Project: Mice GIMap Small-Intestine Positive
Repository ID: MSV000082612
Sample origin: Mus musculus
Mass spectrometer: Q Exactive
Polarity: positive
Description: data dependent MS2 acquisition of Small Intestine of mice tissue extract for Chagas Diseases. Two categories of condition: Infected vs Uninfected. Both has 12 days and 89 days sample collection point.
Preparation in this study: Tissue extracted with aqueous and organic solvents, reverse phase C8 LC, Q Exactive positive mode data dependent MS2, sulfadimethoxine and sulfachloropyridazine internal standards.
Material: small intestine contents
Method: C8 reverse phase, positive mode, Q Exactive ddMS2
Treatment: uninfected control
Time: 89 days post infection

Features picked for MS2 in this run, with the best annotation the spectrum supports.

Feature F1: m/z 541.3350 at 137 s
- [244.1292, 10000] [C10H18N3O4+]
- [70.0652, 8462] [C4H8N+]
- [86.0964, 4978] [C5H12N+]
- [147.0764, 2605] [C5H11N2O3+]
- [157.1335, 1646] [C8H17N2O+]
- [130.0499, 1466] [C5H8NO3+]
- [185.1286, 812] [C9H17N2O2+]
- [84.0444, 575] [C4H6NO+]
- [227.1026, 560] [C10H15N2O4+]
- [357.2131, 503] [C16H29N4O5+]
Annotation: Ion C25H45N6O7+, likely [M+H]+ of C25H44N6O7; structure open. Likely class: Polypeptides. Confidence 0.98.

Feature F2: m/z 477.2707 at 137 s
- [70.0652, 10000] [C4H8N+]
- [72.0808, 4202] [C4H10N+]
- [136.0758, 3826] [C8H10NO+]
- [217.1183, 2615] [C9H17N2O4+]
- [116.0706, 2600] [C5H10NO2+]
- [86.0964, 2522] [C5H12N+]
- [279.1339, 2075] [C14H19N2O4+]
- [120.0808, 1832] [C8H10N+]
- [215.1391, 1488] [C10H19N2O3+]
- [171.1491, 1094] [C9H19N2O+]
Annotation: Ion C24H37N4O6+, likely [M+H]+ of C24H36N4O6; structure open. Likely class: Polypeptides. Confidence 0.95.
Candidates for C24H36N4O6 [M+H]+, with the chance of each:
CC(C)C(N)C(=O)NC(C(=O)NC(Cc1ccc(O)cc1)C(=O)N1CCCC1C(=O)O)C(C)C (in silico) (0.19)
none of these (0.81)

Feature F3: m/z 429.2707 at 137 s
- [70.0652, 10000] [C4H8N+]
- [229.1546, 6597] [C11H21N2O3+]
- [215.1390, 1702] [C10H19N2O3+]
- [173.1284, 1461] [C8H17N2O2+]
- [86.0964, 1157] [C5H12N+]
- [72.0808, 991] [C4H10N+]
- [201.1234, 583] [C9H17N2O3+]
- [74.0600, 554] [C3H8NO+]
- [101.0709, 549] [C4H9N2O+]
- [116.0706, 448] [C5H10NO2+]
Annotation: Ion C20H37N4O6+, likely [M+H]+ of C20H36N4O6; structure open. Confidence 0.99.
Candidates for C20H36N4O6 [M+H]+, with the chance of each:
CCC(C)C(NC(=O)C1CCCN1C(=O)C(NC(=O)C(N)C(C)O)C(C)C)C(=O)O (in silico) (0.09)
CC(C)CC(NC(=O)C1CCCN1C(=O)C(NC(=O)C(N)C(C)O)C(C)C)C(=O)O (in silico) (0.03)
none of these (0.88)

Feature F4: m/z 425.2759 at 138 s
- [70.0652, 10000] [C4H8N+]
- [215.1390, 2417] [C10H19N2O3+]
- [211.1441, 2241] [C11H19N2O2+]
- [312.1916, 1898] [C15H26N3O4+]
- [183.1492, 1594] [C10H19N2O+]
- [86.0964, 1570] [C5H12N+]
- [425.2763, 1028] [C21H37N4O5+ (precursor)]
- [98.0600, 911] [C5H8NO+]
- [126.0549, 378]
- [110.0712, 176]
Annotation: Ion C21H37N4O5+, likely [M+H]+ of C21H36N4O5; structure open. Likely class: Polypeptides. Confidence 1.00.
Candidates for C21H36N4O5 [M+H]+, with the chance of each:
CCC(C)C(N)C(=O)N1CCCC1C(=O)N1CCCC1C(=O)NC(C(=O)O)C(C)C (in silico) (0.12)
CC(C)CC(N)C(=O)N1CCCC1C(=O)N1CCCC1C(=O)NC(C(=O)O)C(C)C (in silico) (0.06)
none of these (0.82)

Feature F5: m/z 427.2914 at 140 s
- [70.0652, 10000] [C4H8N+]
- [215.1390, 7754] [C10H19N2O3+]
- [72.0808, 3005] [C4H10N+]
- [86.0964, 2042] [C5H12N+]
- [229.1547, 997] [C11H21N2O3+]
- [185.1649, 706] [C10H21N2O+]
- [116.0706, 418] [C5H10NO2+]
- [213.1599, 393]
- [171.1491, 326]
- [199.1443, 287]
Annotation: Ion C21H39N4O5+, likely [M+H]+ of C21H38N4O5; structure open. Likely class: Polypeptides. Confidence 0.99.
Candidates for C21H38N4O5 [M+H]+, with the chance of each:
CC(C)CC(NC(=O)C(N)C(C)C)C(=O)N1CCCC1C(=O)NC(C(=O)O)C(C)C (0.15)
CCC(C)C(NC(=O)C(N)C(C)C)C(=O)N1CCCC1C(=O)NC(C(=O)O)C(C)C (in silico) (0.07)
none of these (0.78)

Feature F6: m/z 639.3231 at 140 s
- [116.0704, 10000] [C5H10NO2+]
- [120.0806, 9912] [C8H10N+]
- [86.0963, 7788] [C5H12N+]
- [263.1386, 7188] [C14H19N2O3+]
- [70.0651, 5938] [C4H8N+]
- [295.1646, 4104] [C15H23N2O4+]
- [323.1595, 3594] [C16H23N2O5+]
- [265.1543, 3557] [C14H21N2O3+]
- [200.0914, 2827] [C9H14NO4+]
- [251.1386, 2612] [C13H19N2O3+]
Annotation: Ion C30H47N4O11+, likely [M+H]+ of C30H46N4O11; structure open. Likely class: Carboxylic acids and derivatives. Confidence 0.96.
Candidates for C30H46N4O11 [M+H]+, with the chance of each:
CCC(C)C(NC(=O)C(NCC(=O)C(O)C(O)C(O)CO)C(C)O)C(=O)NC(Cc1ccccc1)C(=O)N1CCCC1C(=O)O (in silico) (0.22)
none of these (0.78)

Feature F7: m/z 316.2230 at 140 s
- [86.0964, 10000] [C5H12N+]
- [157.1335, 5454] [C8H17N2O+]
- [185.1285, 2603] [C9H17N2O2+]
- [132.1019, 597] [C6H14NO2+]
- [70.0652, 479] [C4H8N+]
- [69.0700, 347]
- [203.1390, 345]
- [72.0808, 205]
- [199.1805, 187]
- [116.0706, 179]
Annotation: Ion C15H30N3O4+, likely [M+H]+ of C15H29N3O4; structure open. Confidence 0.99.
Candidates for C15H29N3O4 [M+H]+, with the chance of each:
Ala-Ile-Ile, CCC(C)C(NC(=O)C(NC(=O)C(C)N)C(C)CC)C(=O)O (0.08)
Ala-Ile-Leu, CCC(C)C(NC(=O)C(C)N)C(=O)NC(CC(C)C)C(=O)O (0.06)
Ala-Leu-Ile, CCC(C)C(NC(=O)C(CC(C)C)NC(=O)C(C)N)C(=O)O (0.05)
Ala-Leu-Leu, CC(C)CC(NC(=O)C(CC(C)C)NC(=O)C(C)N)C(=O)O (0.03)
none of these (0.78)

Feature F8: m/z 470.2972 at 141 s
- [86.0963, 10000] [C5H12N+]
- [116.0705, 6123] [C5H10NO2+]
- [355.2336, 5205] [C17H31N4O4+]
- [84.0443, 4585] [C4H6NO+]
- [242.1497, 3760] [C11H20N3O3+]
- [196.1444, 3591] [C10H18N3O+]
- [214.1548, 3523] [C10H20N3O2+]
- [70.0651, 3511] [C4H8N+]
- [197.1284, 3284] [C10H17N2O2+]
- [229.1545, 3245] [C11H21N2O3+]
Annotation: Ion C22H40N5O6+, likely [M+H]+ of C22H39N5O6; structure open. Confidence 0.99.
Candidates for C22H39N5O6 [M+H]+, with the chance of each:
Gln-Leu-Leu-Pro, CC(C)CC(NC(=O)C(N)CCC(N)=O)C(=O)NC(CC(C)C)C(=O)N1CCCC1C(=O)O (0.23)
none of these (0.77)

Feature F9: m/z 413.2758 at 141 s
- [70.0651, 10000] [C4H8N+]
- [229.1545, 7485] [C11H21N2O3+]
- [86.0963, 3894] [C5H12N+]
- [157.1334, 1309] [C8H17N2O+]
- [185.1284, 709] [C9H17N2O2+]
- [116.0705, 643] [C5H10NO2+]
- [298.2120, 226]
- [183.1491, 219]
- [69.0699, 113]
Annotation: Ion C20H37N4O5+, likely [M+H]+ of C20H36N4O5; structure open. Likely class: Polypeptides. Confidence 0.99.

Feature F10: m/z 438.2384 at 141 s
- [147.0440, 10000] [C9H7O2+]
- [204.1019, 5146] [C12H14NO2+]
- [438.2382, 4268] [C25H32N3O4+ (precursor)]
- [292.2018, 2776] [C16H26N3O2+]
- [72.0808, 2527] [C4H10N+]
- [119.0491, 2015] [C8H7O+]
- [275.1752, 724] [C16H23N2O2+]
- [91.0542, 673]
- [274.1909, 509] [C16H24N3O+]
- [203.1182, 444] [C12H15N2O+]
Annotation: Tentative: Dicoumaroyl Spermidine (C25H31N3O4, [M+H]+), O=C(C=Cc1ccc(O)cc1)NCCCCNCCCNC(=O)C=Cc1ccc(O)cc1, or a close isomer. Belongs to Benzenoids / Benzene and substituted derivatives.

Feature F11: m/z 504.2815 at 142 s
- [86.0964, 10000] [C5H12N+]
- [120.0807, 8242] [C8H10N+]
- [116.0705, 7676] [C5H10NO2+]
- [389.2180, 6191] [C20H29N4O4+]
- [231.1127, 5083] [C13H15N2O2+]
- [186.0913, 4639] [C12H12NO+]
- [276.1341, 4563] [C14H18N3O3+]
- [230.1287, 4180] [C13H16N3O+]
- [70.0652, 3896] [C4H8N+]
- [83.0603, 3567] [C4H7N2+]
Annotation: Ion C25H38N5O6+, likely [M+H]+ of C25H37N5O6; structure open. Confidence 0.99.
Candidates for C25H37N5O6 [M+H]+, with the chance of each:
CCC(C)C(NC(=O)C(Cc1ccccc1)NC(=O)C(N)CCC(N)=O)C(=O)N1CCCC1C(=O)O (in silico) (0.09)
CC(C)CC(NC(=O)C(Cc1ccccc1)NC(=O)C(N)CCC(N)=O)C(=O)N1CCCC1C(=O)O (in silico) (0.06)
none of these (0.85)

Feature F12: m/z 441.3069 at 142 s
- [70.0652, 10000] [C4H8N+]
- [229.1546, 4680] [C11H21N2O3+]
- [215.1389, 4177] [C10H19N2O3+]
- [86.0964, 3936] [C5H12N+]
- [72.0808, 1315] [C4H10N+]
- [213.1597, 715] [C11H21N2O2+]
- [185.1649, 707] [C10H21N2O+]
- [177.0546, 556] [C10H9O3+]
- [116.0706, 504] [C5H10NO2+]
- [145.0284, 328]
Annotation: Ion C22H41N4O5+, likely [M+H]+ of C22H40N4O5; structure open. Likely class: Polypeptides. Confidence 0.99.

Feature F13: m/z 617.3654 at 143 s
- [244.1291, 10000] [C10H18N3O4+]
- [70.0652, 7822] [C4H8N+]
- [86.0964, 3992] [C5H12N+]
- [120.0807, 3477] [C8H10N+]
- [147.0763, 2725] [C5H11N2O3+]
- [177.0546, 2129] [C10H9O3+]
- [130.0499, 1429] [C5H8NO3+]
- [233.1647, 1411] [C14H21N2O+]
- [145.0284, 1381] [C9H5O2+]
- [261.1595, 944] [C15H21N2O2+]
Annotation: Ion C31H49N6O7+, likely [M+H]+ of C31H48N6O7; structure open. Likely class: Polypeptides. Confidence 0.98.

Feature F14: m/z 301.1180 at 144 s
- [255.1127, 10000] [C15H15N2O2+ loss of CH2O2]
- [301.1182, 3264] [C16H17N2O4+ (precursor)]
- [227.1176, 2632] [C14H15N2O+ loss of C2H2O3]
- [240.0890, 1190] [C14H12N2O2+•]
- [283.1077, 1135] [C16H15N2O3+ loss of H2O]
- [227.0827, 854]
- [199.1230, 847] [C13H15N2+]
- [212.0924, 701] [C10H14NO4+ loss of C6H3N]
- [210.0913, 678] [C14H12NO+ loss of C2H5NO3]
- [241.0973, 591] [C14H13N2O2+ loss of C2H4O2]
Annotation: Ion C16H17N2O4+, likely [M+H]+ of C16H16N2O4; structure open. Confidence 0.91.

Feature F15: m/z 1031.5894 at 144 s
- [126.0212, 10000]
- [480.2750, 5752]
- [462.2646, 2268] [C29H36NO4+]
- [159.1160, 1637] [C12H15+]
- [105.0694, 1334] [C8H9+]
- [337.2505, 1178]
- [119.0850, 1157] [C9H11+]
- [161.1316, 1149] [C12H17+]
- [147.1160, 1104] [C11H15+]
- [133.1005, 1003] [C10H13+]
Annotation: The ion is C52H91N2O14S2+. Likely class: Steroids and steroid derivatives. Confidence 1.00.
Candidates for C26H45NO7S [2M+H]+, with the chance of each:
taurohyocholic acid, CC(CCC(=O)NCCS(=O)(=O)O)C1CCC2C3C(O)C(O)C4CC(O)CCC4(C)C3CCC12C (0.30)
none of these (0.70)

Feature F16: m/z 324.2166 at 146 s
- [86.0964, 10000] [C5H12N+]
- [133.1012, 6772] [C10H13+]
- [132.1019, 5151] [C6H14NO2+]
- [105.0699, 4380] [C8H9+]
- [91.0542, 3611] [C7H7+]
- [147.1168, 2776] [C11H15+]
- [151.1117, 2494] [C10H15O+]
- [131.0856, 2466] [C10H11+]
- [193.1224, 2201] [C12H17O2+]
- [175.1117, 2141] [C12H15O+]
Annotation: Putatively JA-L-Ile (C18H29NO4, [M+H]+): CCC=CCC1C(=O)CCC1CC(=O)NC(C(=O)O)C(C)CC Isomers are not excluded.

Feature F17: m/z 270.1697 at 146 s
- [76.0393, 10000] [C2H6NO2+]
- [93.0699, 6909] [C7H9+]
- [135.1168, 6187] [C10H15+]
- [252.1594, 4968] [C14H22NO3+ loss of H2O]
- [270.1701, 4895] [C14H24NO4+ (precursor)]
- [177.1274, 4844] [C12H17O+ loss of C2H7NO3]
- [107.0855, 4695] [C8H11+]
- [149.1325, 4241] [C11H17+]
- [79.0543, 3894] [C6H7+]
- [133.1012, 3369] [C10H13+]
Annotation: Ion C14H24NO4+, likely [M+H]+ of C14H23NO4; structure open. Likely class: Carboxylic acids and derivatives. Confidence 0.71.
Candidates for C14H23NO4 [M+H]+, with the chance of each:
CCCCCC1C(=O)CCC1CC(=O)NCC(=O)O (in silico) (0.12)
none of these (0.88)

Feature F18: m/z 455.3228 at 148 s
- [86.0964, 10000] [C5H12N+]
- [229.1547, 4934] [C11H21N2O3+]
- [70.0652, 4814] [C4H8N+]
- [227.1754, 3450] [C12H23N2O2+]
- [116.0706, 2333] [C5H10NO2+]
- [199.1806, 2252] [C11H23N2O+]
- [340.2592, 928] [C18H34N3O3+]
- [69.0699, 332]
- [72.0808, 248]
- [295.2386, 184]
Annotation: Ion C23H43N4O5+, likely [M+H]+ of C23H42N4O5; structure open. Confidence 0.98.

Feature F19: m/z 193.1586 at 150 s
- [135.1168, 10000] [C10H15+ loss of C3H6O]
- [93.0699, 9092] [C7H9+]
- [107.0855, 7271] [C8H11+ loss of C5H10O]
- [105.0699, 4832] [C8H9+ loss of C5H12O]
- [133.1013, 4695] [C10H13+ loss of C3H8O]
- [119.0856, 3184] [C9H11+ loss of C4H10O]
- [175.1483, 2920] [C13H19+ loss of H2O]
- [91.0543, 2800] [C7H7+]
- [161.0599, 2729]
- [81.0700, 2098] [C6H9+]
Annotation: Ion C13H21O+, likely [M+H]+ of C13H20O; structure open. Confidence 0.77.
Candidates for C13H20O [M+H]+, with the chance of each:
Ionone, CC(=O)C=CC1C(C)=CCCC1(C)C (0.09)
1-(3-methyl-6-prop-1-en-2-ylcyclohex-2-en-1-yl)propan-2-one, C=C(C)C1CCC(C)=CC1CC(C)=O (0.05)
pseudoionone, CC(=O)C=CC=C(C)CCC=C(C)C (0.04)
none of these (0.82)

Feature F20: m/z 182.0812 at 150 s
- [136.0758, 10000] [C8H10NO+ loss of CH2O2]
- [123.0441, 4478] [C7H7O2+ loss of C2H5NO]
- [165.0547, 3635] [C9H9O3+ loss of NH3]
- [119.0492, 3447] [C8H7O+ loss of CH5NO2]
- [91.0542, 2683] [C7H7+ loss of C2H5NO3]
- [147.0441, 1606] [C9H7O2+ loss of H2O + NH3]
- [95.0492, 1118] [C6H7O+ loss of C3H5NO2]
- [182.0791, 550] [C9H12NO3+ (precursor)]
- [109.0761, 201]
- [164.0704, 179]
Annotation: The ion is C9H12NO3+. Likely class: Carboxylic acids and derivatives. Confidence 1.00.

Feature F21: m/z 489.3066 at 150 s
- [86.0964, 10000] [C5H12N+]
- [120.0808, 7856] [C8H10N+]
- [261.1598, 5327] [C15H21N2O2+]
- [233.1649, 3567] [C14H21N2O+]
- [116.0706, 3057] [C5H10NO2+]
- [229.1547, 2174] [C11H21N2O3+]
- [70.0652, 1945] [C4H8N+]
- [374.2437, 1134] [C21H32N3O3+]
- [69.0700, 752] [C5H9+]
- [329.2216, 242]
Annotation: Ion C26H41N4O5+, likely [M+H]+ of C26H40N4O5; structure open. Likely class: Polypeptides. Confidence 1.00.
Candidates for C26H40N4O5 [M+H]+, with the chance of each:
CCC(C)C(N)C(=O)NC(Cc1ccccc1)C(=O)NC(C(=O)N1CCCC1C(=O)O)C(C)CC (in silico) (0.09)
CCC(C)C(N)C(=O)NC(Cc1ccccc1)C(=O)NC(CC(C)C)C(=O)N1CCCC1C(=O)O (in silico) (0.03)
CCC(C)C(NC(=O)C(Cc1ccccc1)NC(=O)C(N)CC(C)C)C(=O)N1CCCC1C(=O)O (in silico) (0.03)
none of these (0.85)

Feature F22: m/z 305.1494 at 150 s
- [146.0601, 10000] [C9H8NO+]
- [149.0962, 7041] [C10H13O+]
- [86.0964, 6743] [C5H12N+]
- [259.1446, 5186] [C15H19N2O2+ loss of CH2O2]
- [180.1019, 3821] [C10H14NO2+]
- [151.0754, 3042] [C9H11O2+]
- [189.0911, 2688] [C12H13O2+]
- [95.0855, 1808] [C7H11+]
- [93.0700, 1652] [C7H9+]
- [81.0699, 1649] [C6H9+]
Annotation: Ion C16H21N2O4+, likely [M+H]+ of C16H20N2O4; structure open. Confidence 0.99.
Candidates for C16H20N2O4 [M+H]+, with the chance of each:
CCC(C)C(NC(=O)Cc1c[nH]c2cc(O)ccc12)C(=O)O (in silico) (0.10)
CC(C)CC(NC(=O)Cc1c[nH]c2cc(O)ccc12)C(=O)O (in silico) (0.05)
CC(C)CC(NC(=O)Cc1c[nH]c2ccc(O)cc12)C(=O)O (in silico) (0.04)
none of these (0.81)

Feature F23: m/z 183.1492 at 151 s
- [72.0808, 10000] [C4H10N+]
- [100.0756, 8081] [C5H10NO+ loss of C5H9N]
- [57.0701, 3948] [C4H9+]
- [83.0491, 1116] [C5H7O+]
- [55.0545, 815] [C4H7+]
- [156.1382, 519] [C9H18NO+ loss of HCN]
- [84.0807, 308]
- [183.1492, 143] [C10H19N2O+ (precursor)]
Annotation: The ion is C10H19N2O+. Confidence 1.00.

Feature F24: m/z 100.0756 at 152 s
- [55.0546, 10000] [C4H7+ loss of CH3NO]
- [100.0757, 9692] [C5H10NO+ (precursor)]
- [83.0491, 6519] [C5H7O+ loss of NH3]
- [57.0702, 6411] [C4H9+ loss of HNCO]
- [72.0808, 617] [C4H10N+ loss of CO]
- [56.0499, 457] [C3H6N+ loss of C2H4O]
- [83.0129, 302]
- [82.0651, 259]
- [53.0390, 231]
- [53.0025, 190]
Annotation: The ion is C5H10NO+. Confidence 1.00.

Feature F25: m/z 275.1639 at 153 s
- [177.0910, 10000] [C11H13O2+ loss of C6H10O]
- [137.0598, 5596] [C8H9O2+]
- [275.1641, 3057] [C17H23O3+ (precursor)]
- [163.0753, 2627] [C10H11O2+]
- [257.1535, 1313] [C17H21O2+ loss of H2O]
- [189.0910, 1267] [C12H13O2+ loss of C5H10O]
- [191.1068, 1093] [C12H15O2+ loss of C5H8O]
- [81.0699, 1035] [C6H9+]
- [149.0961, 977] [C10H13O+]
- [121.0648, 956] [C8H9O+]
Annotation: The ion is C17H23O3+. Confidence 1.00.

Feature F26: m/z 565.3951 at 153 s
- [565.3956, 10000] [C30H53N4O6+ (precursor)]
- [70.0652, 3713] [C4H8N+]
- [175.1191, 2316] [C6H15N4O2+]
- [158.0924, 1813] [C6H12N3O2+]
- [116.0706, 1484] [C5H10NO2+]
- [60.0559, 947]
- [112.0869, 858] [C5H10N3+]
- [115.0866, 636] [C5H11N2O+]
- [130.0975, 558] [C5H12N3O+]
- [209.1325, 535] [C16H17+]
Annotation: Neutral formula C30H52N4O6 ([M+H]+); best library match Arg-CA, SMILES CC(CCC(=O)NC(CCCN=C(N)N)C(=O)O)C1CCC2C3C(O)CC4CC(O)CCC4(C)C3CC(O)C12C.

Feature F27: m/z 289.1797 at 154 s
- [191.1066, 10000] [C12H15O2+ loss of C6H10O]
- [151.0753, 8901] [C9H11O2+]
- [289.1798, 3054] [C18H25O3+ (precursor)]
- [177.0910, 2766] [C11H13O2+]
- [271.1692, 1909] [C18H23O2+ loss of H2O]
- [203.1066, 1444] [C13H15O2+ loss of C5H10O]
- [163.0752, 1282] [C10H11O2+]
- [135.0804, 1238] [C9H11O+]
- [95.0855, 996] [C7H11+]
- [123.0804, 990] [C8H11O+]
Annotation: The ion is C18H25O3+. Confidence 0.99.

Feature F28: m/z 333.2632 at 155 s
- [279.2319, 10000] [C18H31O2+ loss of 3 H2O]
- [81.0699, 7739] [C6H9+]
- [95.0855, 7349] [C7H11+]
- [67.0544, 5986] [C5H7+]
- [109.1012, 3784] [C8H13+]
- [93.0699, 2556] [C7H9+]
- [69.0700, 2485] [C5H9+]
- [261.2213, 2384] [C18H29O+ loss of H8O4]
- [79.0542, 1940] [C6H7+]
- [121.1012, 1779] [C9H13+]
Annotation: Ion C18H37O5+, likely [M+H]+ of C18H36O5; structure open. Likely class: Fatty Acyls. Confidence 0.98.
Candidates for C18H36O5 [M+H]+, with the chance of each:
CCCCCC(O)C(O)CC(O)CCCCCCCCC(=O)O (in silico) (0.05)
9,10,13-trihydroxystearic acid, CCCCCC(O)CCC(O)C(O)CCCCCCCC(=O)O (0.04)
9,12,13-trihydroxyoctadecanoic acid, CCCCCC(O)C(O)CCC(O)CCCCCCCC(=O)O (in silico) (0.03)
none of these (0.88)

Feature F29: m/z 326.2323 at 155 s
- [86.0964, 10000] [C5H12N+]
- [132.1019, 5630] [C6H14NO2+]
- [326.2335, 2256] [C18H32NO4+ (precursor)]
- [93.0699, 2159] [C7H9+]
- [308.2220, 1505] [C18H30NO3+ loss of H2O]
- [135.1169, 1405] [C10H15+]
- [133.1012, 1367] [C10H13+]
- [70.0652, 1282]
- [107.0855, 1161] [C8H11+]
- [79.0543, 1111] [C6H7+]
Annotation: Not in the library, but it fragments like JA-L-Ile (CCC=CCC1C(=O)CCC1CC(=O)NC(C(=O)O)C(C)CC) offset by +2.0157 = +H2. Formula C18H31NO4, [M+H]+. The scaffold is a hypothesis.

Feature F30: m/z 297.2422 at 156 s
- [279.2318, 10000] [C18H31O2+ loss of H2O]
- [81.0699, 7427] [C6H9+]
- [95.0855, 6987] [C7H11+]
- [67.0543, 5933] [C5H7+]
- [109.1012, 3594] [C8H13+]
- [69.0700, 2822] [C5H9+]
- [93.0699, 2822] [C7H9+]
- [261.2213, 2517] [C18H29O+ loss of 2 H2O]
- [79.0542, 2089] [C6H7+]
- [55.0546, 1956] [C4H7+]
Annotation: The ion is C18H33O3+. Confidence 1.00.

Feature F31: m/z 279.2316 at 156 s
- [279.2319, 10000] [C18H31O2+ (precursor)]
- [81.0699, 9521] [C6H9+]
- [67.0543, 8296] [C5H7+]
- [95.0855, 7998] [C7H11+]
- [109.1012, 3840] [C8H13+]
- [93.0699, 3132] [C7H9+]
- [69.0699, 3000] [C5H9+]
- [261.2213, 2625] [C18H29O+ loss of H2O]
- [79.0542, 2495] [C6H7+]
- [121.1011, 2131] [C9H13+]
Annotation: The ion is C18H31O2+. Likely class: Fatty Acyls. Confidence 1.00. May be an in-source fragment of F28.

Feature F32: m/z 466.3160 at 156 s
- [412.2845, 10000] [C26H38NO3+ loss of 3 H2O]
- [337.2523, 4514] [C24H33O+]
- [209.1325, 2629] [C16H17+]
- [430.2950, 2307] [C26H40NO4+ loss of 2 H2O]
- [319.2420, 2242] [C24H31+]
- [76.0409, 2111]
- [227.1432, 1572] [C16H19O+]
- [81.0715, 1519]
- [105.0718, 1508]
- [107.0874, 1487]
Annotation: [M+H]+, C26H43NO6, CC(CCC(=O)NCC(=O)O)C1CCC2C3C(O)CC4CC(O)CCC4(C)C3CC(O)C12C, glycocholic acid [level 2] No standard was run, so an isomer is possible.

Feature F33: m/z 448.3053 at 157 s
- [412.2845, 10000] [C26H38NO3+ loss of 2 H2O]
- [337.2523, 5396] [C24H33O+]
- [76.0393, 3518] [C2H6NO2+]
- [319.2417, 2488] [C24H31+]
- [209.1324, 2438] [C16H17+]
- [430.2965, 2218] [C26H40NO4+ loss of H2O]
- [81.0698, 1752] [C6H9+]
- [105.0699, 1656] [C8H9+]
- [159.1167, 1578] [C12H15+]
- [227.1432, 1547] [C16H19O+]
Annotation: Putatively glycocholic acid (C26H43NO6, [M+H-H2O]+): CC(CCC(=O)NCC(=O)O)C1CCC2C3C(O)CC4CC(O)CCC4(C)C3CC(O)C12C

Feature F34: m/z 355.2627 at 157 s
- [355.2628, 10000] [C24H35O2+ (precursor)]
- [159.1167, 2405] [C12H15+]
- [81.0698, 2096] [C6H9+]
- [105.0698, 2067] [C8H9+]
- [95.0854, 1584] [C7H11+]
- [119.0855, 1541] [C9H11+]
- [93.0698, 1500] [C7H9+]
- [145.1011, 1498] [C11H13+]
- [133.1011, 1462] [C10H13+]
- [107.0854, 1412] [C8H11+]
Annotation: The ion is C24H35O2+. Likely class: Steroids and steroid derivatives. Confidence 1.00.

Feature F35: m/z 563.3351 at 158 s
- [85.0284, 10000] [C4H5O2+]
- [563.3354, 8921] [C27H51N2O8S+ (precursor)]
- [126.0219, 4907] [C2H8NO3S+]
- [60.0810, 2439] [C3H10N+]
- [438.3213, 2120] [C25H44NO5+]
- [121.1012, 1628] [C9H13+]
- [81.0699, 1621] [C6H9+]
- [67.0543, 1434] [C5H7+]
- [93.0699, 1293] [C7H9+]
- [144.1019, 1276] [C7H14NO2+]
Annotation: Ion C27H51N2O8S+, likely [M+H]+ of C27H50N2O8S; structure open. Confidence 0.92.
Candidates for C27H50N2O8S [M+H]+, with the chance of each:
C[N+](C)(C)CC(CC(=O)[O-])OC(=O)CCCCCCCC=CCCCCCCCC(=O)NCCS(=O)(=O)O (in silico) (0.19)
none of these (0.81)

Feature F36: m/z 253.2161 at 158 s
- [69.0700, 10000] [C5H9+]
- [81.0699, 9634] [C6H9+]
- [95.0855, 8428] [C7H11+]
- [55.0545, 7334] [C4H7+]
- [83.0855, 6826] [C6H11+]
- [67.0543, 6025] [C5H7+]
- [217.1950, 5728] [C16H25+ loss of 2 H2O]
- [97.1012, 5620] [C7H13+]
- [253.2163, 5059] [C16H29O2+ (precursor)]
- [235.2055, 4619] [C16H27O+ loss of H2O]
Annotation: The ion is C16H29O2+. Confidence 1.00.

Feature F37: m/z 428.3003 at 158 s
- [428.3005, 10000] [C23H42NO6+ (precursor)]
- [85.0284, 9873] [C4H5O2+]
- [60.0810, 1929] [C3H10N+]
- [121.1011, 1063] [C9H13+]
- [81.0699, 906] [C6H9+]
- [249.1848, 884] [C16H25O2+]
- [93.0699, 848] [C7H9+]
- [67.0543, 827] [C5H7+]
- [95.0855, 665] [C7H11+]
- [91.0542, 653] [C7H7+]
Annotation: Fragments are those of a acylcarnitine. Mass fits CAR 16:2;O2, C23H41NO6, as [M+H]+. Only the carbons, unsaturation and extra oxygens of the chain are known.

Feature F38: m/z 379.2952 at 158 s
- [361.2847, 10000] [C22H37N2O2+ loss of H2O]
- [379.2954, 5298] [C22H39N2O3+ (precursor)]
- [72.0808, 4695] [C4H10N+]
- [67.0544, 2676] [C5H7+]
- [344.2582, 2361] [C22H34NO2+ loss of H2O + NH3]
- [81.0699, 2200] [C6H9+]
- [147.0804, 1351] [C10H11O+]
- [163.0753, 886] [C10H11O2+]
- [95.0855, 806] [C7H11+]
- [69.0700, 794] [C5H9+]
Annotation: Ion C22H39N2O3+, likely [M+H]+ of C22H38N2O3; structure open. Confidence 0.74.
